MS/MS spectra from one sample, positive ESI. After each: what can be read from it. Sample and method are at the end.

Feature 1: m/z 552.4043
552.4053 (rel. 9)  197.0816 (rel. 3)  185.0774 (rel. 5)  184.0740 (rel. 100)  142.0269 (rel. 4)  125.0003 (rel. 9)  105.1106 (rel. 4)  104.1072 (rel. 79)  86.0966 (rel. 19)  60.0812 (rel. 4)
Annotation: Fragments are those of a lysophosphatidylcholine. Mass fits LPC 20:0, C28H58NO7P, as [M+H]+. The spectrum gives chain length, not branching or attachment site. It comes off at 4.9 min.
Fragment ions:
60.0812 = C3H10N+
86.0966 = C5H12N+
104.1072 = C5H14NO+
125.0003 = C2H6O4P+
184.0740 = C5H15NO4P+
552.4053 = C28H59NO7P+ (precursor)

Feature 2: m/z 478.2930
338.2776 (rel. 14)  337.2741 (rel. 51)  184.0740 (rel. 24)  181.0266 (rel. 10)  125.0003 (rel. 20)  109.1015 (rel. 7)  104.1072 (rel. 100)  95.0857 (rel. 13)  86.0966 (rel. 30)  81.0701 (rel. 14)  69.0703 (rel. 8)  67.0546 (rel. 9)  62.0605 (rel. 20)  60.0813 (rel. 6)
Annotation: Composition C23H45NO7P+; not identified further. Class: Glycerophospholipids. It comes off at 5.0 min.
Fragment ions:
60.0813 = C3H10N+
62.0605 = C2H8NO+
67.0546 = C5H7+
69.0703 = C5H9+
81.0701 = C6H9+
86.0966 = C5H12N+
95.0857 = C7H11+
104.1072 = C5H14NO+
109.1015 = C8H13+
125.0003 = C2H6O4P+
181.0266 = C5H10O5P+
184.0740 = C5H15NO4P+
337.2741 = C21H37O3+

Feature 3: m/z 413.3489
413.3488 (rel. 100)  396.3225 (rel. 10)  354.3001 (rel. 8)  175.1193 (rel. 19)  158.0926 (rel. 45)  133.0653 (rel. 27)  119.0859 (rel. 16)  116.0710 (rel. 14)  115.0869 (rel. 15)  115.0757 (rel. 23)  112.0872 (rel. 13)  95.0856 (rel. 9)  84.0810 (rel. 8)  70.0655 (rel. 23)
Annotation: C22H45N4O3+; most likely C22H44N4O3 as [M+H]+. No structure assigned. Class: Carboxylic acids and derivatives. It comes off at 5.1 min.
Fragment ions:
70.0655 = C4H8N+
84.0810 = C5H10N+
95.0856 = C7H11+
112.0872 = C5H10N3+
115.0757 = C6H11O2+
115.0869 = C5H11N2O+
116.0710 = C5H10NO2+
119.0859 = C9H11+
133.0653 = C9H9O+
158.0926 = C6H12N3O2+
175.1193 = C6H15N4O2+
354.3001 = C21H40NO3+ (loss of CH5N3)
396.3225 = C22H42N3O3+ (loss of NH3)
413.3488 = C22H45N4O3+ (precursor)

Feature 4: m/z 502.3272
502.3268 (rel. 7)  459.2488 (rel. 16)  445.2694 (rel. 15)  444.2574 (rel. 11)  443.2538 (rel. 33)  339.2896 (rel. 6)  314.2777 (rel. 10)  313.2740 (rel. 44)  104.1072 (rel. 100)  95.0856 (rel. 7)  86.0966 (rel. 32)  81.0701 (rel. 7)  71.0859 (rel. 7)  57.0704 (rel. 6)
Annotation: Level 3: C24H50NO6P | [M+Na]+ | LPC O-16:1 or isomer. Class: ether lysophosphatidylcholine. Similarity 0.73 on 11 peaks. It comes off at 5.2 min.
Fragment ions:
81.0701 = C6H9+
86.0966 = C5H12N+
95.0856 = C7H11+
104.1072 = C5H14NO+
443.2538 = C21H41NaO6P+ (loss of C3H9N)
445.2694 = C21H43NaO6P+ (loss of C3H7N)
502.3268 = C24H50NNaO6P+ (precursor)

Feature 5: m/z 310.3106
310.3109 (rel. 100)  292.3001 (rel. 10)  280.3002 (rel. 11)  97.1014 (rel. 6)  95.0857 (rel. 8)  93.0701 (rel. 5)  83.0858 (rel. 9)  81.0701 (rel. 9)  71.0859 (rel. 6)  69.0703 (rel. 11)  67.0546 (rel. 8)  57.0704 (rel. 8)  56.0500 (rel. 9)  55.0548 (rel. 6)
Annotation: Composition C20H40NO+; not identified further. It comes off at 5.3 min.
Fragment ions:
55.0548 = C4H7+
56.0500 = C3H6N+
57.0704 = C4H9+
67.0546 = C5H7+
69.0703 = C5H9+
71.0859 = C5H11+
81.0701 = C6H9+
83.0858 = C6H11+
93.0701 = C7H9+
95.0857 = C7H11+
97.1014 = C7H13+
280.3002 = C19H38N+ (loss of CH2O)
292.3001 = C20H38N+ (loss of H2O)
310.3109 = C20H40NO+ (precursor)

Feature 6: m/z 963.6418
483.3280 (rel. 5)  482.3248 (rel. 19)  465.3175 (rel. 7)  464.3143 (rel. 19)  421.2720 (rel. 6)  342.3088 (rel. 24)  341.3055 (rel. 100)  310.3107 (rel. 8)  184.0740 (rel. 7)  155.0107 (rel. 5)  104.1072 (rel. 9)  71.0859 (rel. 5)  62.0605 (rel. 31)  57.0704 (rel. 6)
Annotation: Composition C46H97N2O14P2+; not identified further. Class: Glycerophospholipids. It comes off at 5.4 min.
Fragment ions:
57.0704 = C4H9+
62.0605 = C2H8NO+
71.0859 = C5H11+
104.1072 = C5H14NO+
155.0107 = C3H8O5P+
184.0740 = C5H15NO4P+
310.3107 = C20H40NO+
341.3055 = C21H41O3+
464.3143 = C23H47NO6P+
482.3248 = C23H49NO7P+

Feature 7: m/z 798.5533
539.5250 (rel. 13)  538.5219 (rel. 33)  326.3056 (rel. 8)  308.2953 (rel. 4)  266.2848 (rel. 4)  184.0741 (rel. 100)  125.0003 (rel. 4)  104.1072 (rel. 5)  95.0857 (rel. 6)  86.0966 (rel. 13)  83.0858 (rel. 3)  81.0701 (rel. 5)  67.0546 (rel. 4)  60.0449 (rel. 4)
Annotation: C40H81NO12P+; most likely C40H80NO12P as [M+H]+. No structure assigned. Class: Sphingolipids. It comes off at 5.4 min.
Fragment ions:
81.0701 = C6H9+
86.0966 = C5H12N+
95.0857 = C7H11+
104.1072 = C5H14NO+
125.0003 = C2H6O4P+
184.0741 = C5H15NO4P+
266.2848 = C18H36N+
308.2953 = C20H38NO+
326.3056 = C20H40NO2+
538.5219 = C34H68NO3+

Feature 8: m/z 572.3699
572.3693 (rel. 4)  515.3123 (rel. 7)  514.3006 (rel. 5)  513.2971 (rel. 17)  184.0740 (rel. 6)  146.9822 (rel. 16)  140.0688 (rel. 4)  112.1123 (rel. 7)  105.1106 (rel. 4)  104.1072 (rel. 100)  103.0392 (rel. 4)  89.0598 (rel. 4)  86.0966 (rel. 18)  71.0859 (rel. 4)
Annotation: C28H56NNaO7P+; most likely C28H56NO7P as [M+Na]+. No structure assigned. Class: Glycerophospholipids. It comes off at 5.4 min.
Fragment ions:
71.0859 = C5H11+
86.0966 = C5H12N+
104.1072 = C5H14NO+
112.1123 = C7H14N+
140.0688 = C5H11NNaO2+
146.9822 = C2H5NaO4P+
513.2971 = C25H47NaO7P+ (loss of C3H9N)
515.3123 = C25H49NaO7P+ (loss of C3H7N)
572.3693 = C28H56NNaO7P+ (precursor)

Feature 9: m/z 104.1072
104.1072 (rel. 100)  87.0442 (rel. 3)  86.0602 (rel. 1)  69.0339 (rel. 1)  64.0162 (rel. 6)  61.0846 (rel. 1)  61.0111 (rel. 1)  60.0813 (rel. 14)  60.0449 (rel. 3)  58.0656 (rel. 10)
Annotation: Composition C5H14NO+; not identified further. Class: Organonitrogen compounds. Possibly formed in the source. It comes off at 5.5 min.
Fragment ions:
58.0656 = C3H8N+ (loss of C2H6O)
60.0449 = C2H6NO+ (loss of C3H8)
60.0813 = C3H10N+ (loss of C2H4O)
104.1072 = C5H14NO+ (precursor)

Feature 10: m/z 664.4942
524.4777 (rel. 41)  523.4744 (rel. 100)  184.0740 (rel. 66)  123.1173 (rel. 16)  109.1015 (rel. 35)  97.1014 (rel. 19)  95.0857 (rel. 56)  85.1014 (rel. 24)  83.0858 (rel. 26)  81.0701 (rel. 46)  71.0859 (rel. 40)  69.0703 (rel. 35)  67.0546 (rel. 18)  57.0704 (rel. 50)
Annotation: Composition C35H71NO8P+; not identified further. Class: Glycerophospholipids. It comes off at 5.5 min.
Fragment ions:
57.0704 = C4H9+
67.0546 = C5H7+
69.0703 = C5H9+
71.0859 = C5H11+
81.0701 = C6H9+
83.0858 = C6H11+
85.1014 = C6H13+
95.0857 = C7H11+
97.1014 = C7H13+
109.1015 = C8H13+
123.1173 = C9H15+
184.0740 = C5H15NO4P+
523.4744 = C33H63O4+

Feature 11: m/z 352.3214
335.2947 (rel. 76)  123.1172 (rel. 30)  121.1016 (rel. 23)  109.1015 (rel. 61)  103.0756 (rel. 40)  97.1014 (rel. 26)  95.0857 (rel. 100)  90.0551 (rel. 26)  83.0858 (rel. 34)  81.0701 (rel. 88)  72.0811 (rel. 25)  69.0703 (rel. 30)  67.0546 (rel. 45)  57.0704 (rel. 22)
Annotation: Composition C22H42NO2+; not identified further. Class: Fatty Acyls. It comes off at 5.6 min.
Fragment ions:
57.0704 = C4H9+
67.0546 = C5H7+
69.0703 = C5H9+
81.0701 = C6H9+
83.0858 = C6H11+
95.0857 = C7H11+
97.1014 = C7H13+
103.0756 = C5H11O2+
109.1015 = C8H13+
121.1016 = C9H13+
123.1172 = C9H15+
335.2947 = C22H39O2+ (loss of NH3)

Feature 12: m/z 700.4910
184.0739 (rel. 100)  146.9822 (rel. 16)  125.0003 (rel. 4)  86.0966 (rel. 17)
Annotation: C38H71NO8P+; most likely C38H70NO8P as [M+H]+. No structure assigned. Class: Glycerophospholipids. It comes off at 5.6 min.
Fragment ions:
86.0966 = C5H12N+
125.0003 = C2H6O4P+
184.0739 = C5H15NO4P+

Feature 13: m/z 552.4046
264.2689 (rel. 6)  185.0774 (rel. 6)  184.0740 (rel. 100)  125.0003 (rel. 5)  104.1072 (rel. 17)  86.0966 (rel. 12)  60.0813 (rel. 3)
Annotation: Fragments are those of a lysophosphatidylcholine. Mass fits LPC 20:0, C28H58NO7P, as [M+H]+. The spectrum gives chain length, not branching or attachment site. It comes off at 5.6 min.
Fragment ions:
86.0966 = C5H12N+
104.1072 = C5H14NO+
125.0003 = C2H6O4P+
184.0740 = C5H15NO4P+
264.2689 = C18H34N+

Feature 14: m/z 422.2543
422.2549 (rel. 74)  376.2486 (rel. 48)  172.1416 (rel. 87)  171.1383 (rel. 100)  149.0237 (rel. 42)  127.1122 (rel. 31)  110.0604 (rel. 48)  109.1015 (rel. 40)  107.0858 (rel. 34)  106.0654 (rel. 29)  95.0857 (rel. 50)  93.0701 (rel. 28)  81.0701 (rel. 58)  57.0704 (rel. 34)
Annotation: Composition C23H36NO6+; not identified further. It comes off at 5.6 min.
Fragment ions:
57.0704 = C4H9+
81.0701 = C6H9+
93.0701 = C7H9+
95.0857 = C7H11+
106.0654 = C7H8N+
107.0858 = C8H11+
109.1015 = C8H13+
110.0604 = C6H8NO+
127.1122 = C8H15O+
149.0237 = C8H5O3+
171.1383 = C10H19O2+
376.2486 = C22H34NO4+ (loss of CH2O2)
422.2549 = C23H36NO6+ (precursor)

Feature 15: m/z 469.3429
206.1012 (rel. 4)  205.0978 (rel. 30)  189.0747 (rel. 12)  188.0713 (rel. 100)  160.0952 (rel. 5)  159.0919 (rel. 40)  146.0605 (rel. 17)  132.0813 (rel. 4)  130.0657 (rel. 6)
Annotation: Composition C29H45N2O3+; not identified further. Class: Carboxylic acids and derivatives. It comes off at 5.6 min.
Fragment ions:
130.0657 = C9H8N+
146.0605 = C9H8NO+
159.0919 = C10H11N2+
188.0713 = C11H10NO2+
205.0978 = C11H13N2O2+

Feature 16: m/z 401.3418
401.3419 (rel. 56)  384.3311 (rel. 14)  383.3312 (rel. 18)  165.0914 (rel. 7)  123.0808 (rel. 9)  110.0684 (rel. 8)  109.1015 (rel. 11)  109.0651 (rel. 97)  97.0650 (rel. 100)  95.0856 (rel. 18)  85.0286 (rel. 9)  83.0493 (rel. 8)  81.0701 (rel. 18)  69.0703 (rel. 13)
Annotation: C27H45O2+; most likely C27H44O2 as [M+H]+. No structure assigned. Class: Steroids and steroid derivatives. It comes off at 5.7 min.
Chance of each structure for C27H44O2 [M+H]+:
CC(C)CC(O)CC(C)C1CCC2C3CCC4=CC(=O)CCC4(C)C3CCC12C, p=0.32
3-oxocholest-4-en-26-ol, CC(CO)CCCC(C)C1CCC2C3CCC4=CC(=O)CCC4(C)C3CCC12C, p=0.08
25-Hydroxycholest-4-en-3-one, CC(CCCC(C)(C)O)C1CCC2C3CCC4=CC(=O)CCC4(C)C3CCC12C, p=0.06
CC(C)CCC(O)C(C)C1CCC2C3CCC4=CC(=O)CCC4(C)C3CCC12C, p=0.05
CC(C)C(O)CCC(C)C1CCC2C3CCC4=CC(=O)CCC4(C)C3CCC12C (in silico), p=0.03
not listed, p=0.46
Fragment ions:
69.0703 = C5H9+
81.0701 = C6H9+
83.0493 = C5H7O+
85.0286 = C4H5O2+
95.0856 = C7H11+
97.0650 = C6H9O+
109.0651 = C7H9O+
109.1015 = C8H13+
123.0808 = C8H11O+
165.0914 = C10H13O2+
383.3312 = C27H43O+ (loss of H2O)
401.3419 = C27H45O2+ (precursor)

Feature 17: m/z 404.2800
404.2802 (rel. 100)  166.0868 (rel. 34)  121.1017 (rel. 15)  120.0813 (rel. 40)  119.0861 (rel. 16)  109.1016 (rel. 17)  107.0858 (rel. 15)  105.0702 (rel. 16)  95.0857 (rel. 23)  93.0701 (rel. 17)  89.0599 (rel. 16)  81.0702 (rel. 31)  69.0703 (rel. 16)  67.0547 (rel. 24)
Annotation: Composition C24H38NO4+; not identified further. It comes off at 5.8 min.
Fragment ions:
67.0547 = C5H7+
69.0703 = C5H9+
81.0702 = C6H9+
93.0701 = C7H9+
95.0857 = C7H11+
105.0702 = C8H9+
107.0858 = C8H11+
109.1016 = C8H13+
119.0861 = C9H11+
120.0813 = C8H10N+
121.1017 = C9H13+
166.0868 = C9H12NO2+
404.2802 = C24H38NO4+ (precursor)

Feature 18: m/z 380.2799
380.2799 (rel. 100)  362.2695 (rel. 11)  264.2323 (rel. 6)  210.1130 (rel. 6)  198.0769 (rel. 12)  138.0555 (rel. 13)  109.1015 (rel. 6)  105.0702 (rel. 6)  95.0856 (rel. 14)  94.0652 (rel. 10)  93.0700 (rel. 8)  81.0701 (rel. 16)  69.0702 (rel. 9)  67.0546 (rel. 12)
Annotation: Composition C22H38NO4+; not identified further. It comes off at 5.9 min.
Fragment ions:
67.0546 = C5H7+
69.0702 = C5H9+
81.0701 = C6H9+
93.0700 = C7H9+
94.0652 = C6H8N+
95.0856 = C7H11+
105.0702 = C8H9+
109.1015 = C8H13+
138.0555 = C7H8NO2+
198.0769 = C9H12NO4+
210.1130 = C11H16NO3+
264.2323 = C17H30NO+
362.2695 = C22H36NO3+ (loss of H2O)
380.2799 = C22H38NO4+ (precursor)

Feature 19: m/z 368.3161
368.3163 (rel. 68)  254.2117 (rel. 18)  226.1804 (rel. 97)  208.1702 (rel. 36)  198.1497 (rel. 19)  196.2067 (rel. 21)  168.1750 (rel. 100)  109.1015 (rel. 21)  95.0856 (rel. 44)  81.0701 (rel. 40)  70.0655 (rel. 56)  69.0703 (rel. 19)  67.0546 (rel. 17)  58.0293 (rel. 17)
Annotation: Tentative composition C22H42NO3+. It comes off at 6.0 min.
Fragment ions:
58.0293 = C2H4NO+
67.0546 = C5H7+
69.0703 = C5H9+
70.0655 = C4H8N+
81.0701 = C6H9+
95.0856 = C7H11+
109.1015 = C8H13+
168.1750 = C11H22N+
196.2067 = C13H26N+
198.1497 = C11H20NO2+
208.1702 = C13H22NO+
226.1804 = C13H24NO2+
254.2117 = C15H28NO2+
368.3163 = C22H42NO3+ (precursor)

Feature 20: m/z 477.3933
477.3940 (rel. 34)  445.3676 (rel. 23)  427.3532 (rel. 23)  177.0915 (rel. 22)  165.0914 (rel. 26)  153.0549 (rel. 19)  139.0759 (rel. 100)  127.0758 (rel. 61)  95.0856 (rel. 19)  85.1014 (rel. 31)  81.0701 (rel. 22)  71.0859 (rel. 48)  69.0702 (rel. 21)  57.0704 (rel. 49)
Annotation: Composition C30H53O4+; not identified further. It comes off at 6.0 min.
Fragment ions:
57.0704 = C4H9+
69.0702 = C5H9+
71.0859 = C5H11+
81.0701 = C6H9+
85.1014 = C6H13+
95.0856 = C7H11+
127.0758 = C7H11O2+
139.0759 = C8H11O2+
153.0549 = C8H9O3+
165.0914 = C10H13O2+
177.0915 = C11H13O2+
445.3676 = C29H49O3+ (loss of CH4O)
477.3940 = C30H53O4+ (precursor)

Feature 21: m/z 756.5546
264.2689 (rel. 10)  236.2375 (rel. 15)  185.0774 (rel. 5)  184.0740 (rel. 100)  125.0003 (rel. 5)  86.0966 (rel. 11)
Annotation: PC 34:3, C42H78NO8P, [M+H]+; phosphatidylcholine by its class-specific fragments. It comes off at 6.0 min.
Fragment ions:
86.0966 = C5H12N+
125.0003 = C2H6O4P+
184.0740 = C5H15NO4P+
236.2375 = C16H30N+
264.2689 = C18H34N+

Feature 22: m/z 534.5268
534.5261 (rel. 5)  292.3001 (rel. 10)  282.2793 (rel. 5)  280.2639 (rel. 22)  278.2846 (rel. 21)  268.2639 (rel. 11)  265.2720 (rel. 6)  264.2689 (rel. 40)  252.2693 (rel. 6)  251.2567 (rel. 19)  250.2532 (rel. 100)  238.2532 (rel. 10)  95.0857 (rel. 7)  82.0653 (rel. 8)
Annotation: Lipid: Cer 35:1;O2 (C35H69NO3, [M+H-H2O]+). It comes off at 6.0 min.
Fragment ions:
82.0653 = C5H8N+
95.0857 = C7H11+
238.2532 = C16H32N+
250.2532 = C17H32N+
252.2693 = C17H34N+
264.2689 = C18H34N+
268.2639 = C17H34NO+
278.2846 = C19H36N+
280.2639 = C18H34NO+
282.2793 = C18H36NO+
292.3001 = C20H38N+
534.5261 = C35H68NO2+ (precursor)

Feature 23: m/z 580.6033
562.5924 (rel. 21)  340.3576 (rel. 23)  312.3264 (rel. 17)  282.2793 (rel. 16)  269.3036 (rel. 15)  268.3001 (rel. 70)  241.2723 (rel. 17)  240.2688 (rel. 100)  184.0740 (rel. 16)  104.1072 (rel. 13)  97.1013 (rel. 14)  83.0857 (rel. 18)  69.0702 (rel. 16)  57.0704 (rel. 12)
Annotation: C38H78NO2+; most likely C38H77NO2 as [M+H]+. No structure assigned. It comes off at 6.1 min.
Chance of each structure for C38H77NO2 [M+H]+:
N-[(2S,3R)-3-hydroxyoctadecan-2-yl]icosanamide, CCCCCCCCCCCCCCCCCCCC(=O)NC(C)C(O)CCCCCCCCCCCCCCC, p=0.07
CCCCCCCCCCCCCCCCCCCCCC(=O)NC(C)C(O)CCCCCCCCCCCCC (in silico), p=0.05
CCCCCCCCCCCCCCCCCCCCCC(=O)NC(O)CCCCCCCCCCCCCCC (in silico), p=0.04
not listed, p=0.84
Fragment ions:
57.0704 = C4H9+
69.0702 = C5H9+
83.0857 = C6H11+
97.1013 = C7H13+
104.1072 = C5H14NO+
240.2688 = C16H34N+
268.3001 = C18H38N+
282.2793 = C18H36NO+
312.3264 = C20H42NO+
340.3576 = C22H46NO+
562.5924 = C38H76NO+ (loss of H2O)

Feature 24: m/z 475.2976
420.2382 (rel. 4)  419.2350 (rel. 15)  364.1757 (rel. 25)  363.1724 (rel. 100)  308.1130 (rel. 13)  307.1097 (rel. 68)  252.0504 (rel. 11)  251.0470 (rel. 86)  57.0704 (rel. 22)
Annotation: C28H44O4P+; most likely C28H43O4P as [M+H]+. No structure assigned. Class: Organic phosphoric acids and derivatives. It comes off at 6.1 min.
Chance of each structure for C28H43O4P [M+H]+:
bis(2,4-ditert-butylphenyl) hydrogen phosphate, CC(C)(C)c1ccc(OP(=O)(O)Oc2ccc(C(C)(C)C)cc2C(C)(C)C)c(C(C)(C)C)c1, p=0.30
bis(2,6-ditert-butylphenyl) hydrogen phosphate, CC(C)(C)c1cccc(C(C)(C)C)c1OP(=O)(O)Oc1c(C(C)(C)C)cccc1C(C)(C)C, p=0.07
CC(C)(C)CC(C)(C)c1ccc(OP(=O)(O)Oc2ccc(C(C)(C)CC(C)(C)C)cc2)cc1, p=0.04
bis(3,5-ditert-butylphenyl) hydrogen phosphate, CC(C)(C)c1cc(OP(=O)(O)Oc2cc(C(C)(C)C)cc(C(C)(C)C)c2)cc(C(C)(C)C)c1, p=0.03
not listed, p=0.56
Fragment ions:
57.0704 = C4H9+
251.0470 = C12H12O4P+
307.1097 = C16H20O4P+
363.1724 = C20H28O4P+
419.2350 = C24H36O4P+ (loss of C4H8)

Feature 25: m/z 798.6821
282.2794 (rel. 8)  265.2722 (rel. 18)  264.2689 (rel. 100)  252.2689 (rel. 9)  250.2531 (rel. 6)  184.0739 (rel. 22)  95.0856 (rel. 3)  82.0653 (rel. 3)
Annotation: Level 3: HexCer 18:1;O2/23:0 | C47H91NO8 | [M+H]+. It comes off at 6.2 min.
Fragment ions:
250.2531 = C17H32N+
252.2689 = C17H34N+
264.2689 = C18H34N+
282.2794 = C18H36NO+

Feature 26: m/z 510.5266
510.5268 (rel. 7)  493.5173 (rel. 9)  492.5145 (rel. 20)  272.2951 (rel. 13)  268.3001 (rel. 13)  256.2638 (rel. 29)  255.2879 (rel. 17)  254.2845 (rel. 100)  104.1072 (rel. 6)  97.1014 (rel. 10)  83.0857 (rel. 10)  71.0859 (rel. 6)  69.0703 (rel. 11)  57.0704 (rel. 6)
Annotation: Formula only (level 4): C33H67NO2, [M+H]+. It comes off at 6.2 min.
Fragment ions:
57.0704 = C4H9+
69.0703 = C5H9+
71.0859 = C5H11+
83.0857 = C6H11+
97.1014 = C7H13+
104.1072 = C5H14NO+
254.2845 = C17H36N+
256.2638 = C16H34NO+
268.3001 = C18H38N+
272.2951 = C17H38NO+
492.5145 = C33H66NO+ (loss of H2O)
510.5268 = C33H68NO2+ (precursor)

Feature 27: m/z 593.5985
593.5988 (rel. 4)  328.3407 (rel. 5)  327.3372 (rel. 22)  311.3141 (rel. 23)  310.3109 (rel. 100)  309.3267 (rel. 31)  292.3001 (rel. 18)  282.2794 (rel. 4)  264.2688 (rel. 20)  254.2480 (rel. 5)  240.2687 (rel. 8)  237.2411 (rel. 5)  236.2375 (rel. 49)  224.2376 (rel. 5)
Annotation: C38H77N2O2+; most likely C38H76N2O2 as [M+H]+. No structure assigned. It comes off at 6.3 min.
Chance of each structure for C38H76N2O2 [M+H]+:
N-(2-aminoethyl)-N-octadecanoyloctadecanamide, CCCCCCCCCCCCCCCCCC(=O)N(CCN)C(=O)CCCCCCCCCCCCCCCCC, p=0.39
CCCCCCCCCCCCCCCCCC(=O)NCCNC(=O)CCCCCCCCCCCCCCCCC, p=0.18
not listed, p=0.43
Fragment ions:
224.2376 = C15H30N+
236.2375 = C16H30N+
240.2687 = C16H34N+
254.2480 = C16H32NO+
264.2688 = C18H34N+
292.3001 = C20H38N+
309.3267 = C20H41N2+
310.3109 = C20H40NO+
327.3372 = C20H43N2O+
593.5988 = C38H77N2O2+ (precursor)

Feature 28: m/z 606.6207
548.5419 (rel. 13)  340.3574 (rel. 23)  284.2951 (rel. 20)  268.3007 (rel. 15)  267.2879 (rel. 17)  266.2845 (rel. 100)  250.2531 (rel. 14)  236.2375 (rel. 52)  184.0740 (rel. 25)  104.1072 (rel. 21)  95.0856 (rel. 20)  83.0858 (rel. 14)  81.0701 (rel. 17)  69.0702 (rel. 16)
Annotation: Tentative composition C40H80NO2+. It comes off at 6.4 min.
Fragment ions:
69.0702 = C5H9+
81.0701 = C6H9+
83.0858 = C6H11+
95.0856 = C7H11+
236.2375 = C16H30N+
250.2531 = C17H32N+
266.2845 = C18H36N+
268.3007 = C18H38N+
284.2951 = C18H38NO+
340.3574 = C22H46NO+
548.5419 = C36H70NO2+ (loss of C4H10)

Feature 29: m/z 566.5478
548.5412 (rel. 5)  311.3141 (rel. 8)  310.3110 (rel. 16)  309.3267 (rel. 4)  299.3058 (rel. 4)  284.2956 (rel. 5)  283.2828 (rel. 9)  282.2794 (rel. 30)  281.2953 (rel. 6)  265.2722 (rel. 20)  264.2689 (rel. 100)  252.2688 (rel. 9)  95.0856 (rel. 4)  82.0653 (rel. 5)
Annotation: C36H72NO3+; most likely C36H71NO3 as [M+H]+. No structure assigned. Class: Sphingolipids. It comes off at 6.4 min.
Fragment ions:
82.0653 = C5H8N+
95.0856 = C7H11+
252.2688 = C17H34N+
264.2689 = C18H34N+
282.2794 = C18H36NO+
284.2956 = C18H38NO+
310.3110 = C20H40NO+
548.5412 = C36H70NO2+ (loss of H2O)

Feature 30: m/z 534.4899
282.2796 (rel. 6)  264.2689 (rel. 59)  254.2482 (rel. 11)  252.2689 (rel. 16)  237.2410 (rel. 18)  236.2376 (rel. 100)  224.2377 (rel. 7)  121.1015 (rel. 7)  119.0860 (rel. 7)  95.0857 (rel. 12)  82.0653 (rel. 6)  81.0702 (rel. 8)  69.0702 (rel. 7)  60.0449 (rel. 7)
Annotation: Level 3: Cer 34:3;O2 | C34H63NO3 | [M+H]+. It comes off at 6.5 min.
Fragment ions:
60.0449 = C2H6NO+
69.0702 = C5H9+
81.0702 = C6H9+
82.0653 = C5H8N+
95.0857 = C7H11+
119.0860 = C9H11+
121.1015 = C9H13+
224.2377 = C15H30N+
236.2376 = C16H30N+
252.2689 = C17H34N+
254.2482 = C16H32NO+
264.2689 = C18H34N+
282.2796 = C18H36NO+

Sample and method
Source: Mus musculus
Instrument: Q-Exactive
Preparation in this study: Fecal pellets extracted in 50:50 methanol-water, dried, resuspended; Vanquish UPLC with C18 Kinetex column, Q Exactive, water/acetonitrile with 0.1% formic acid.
Sample metadata: material: feces
Dataset: assorted dataset
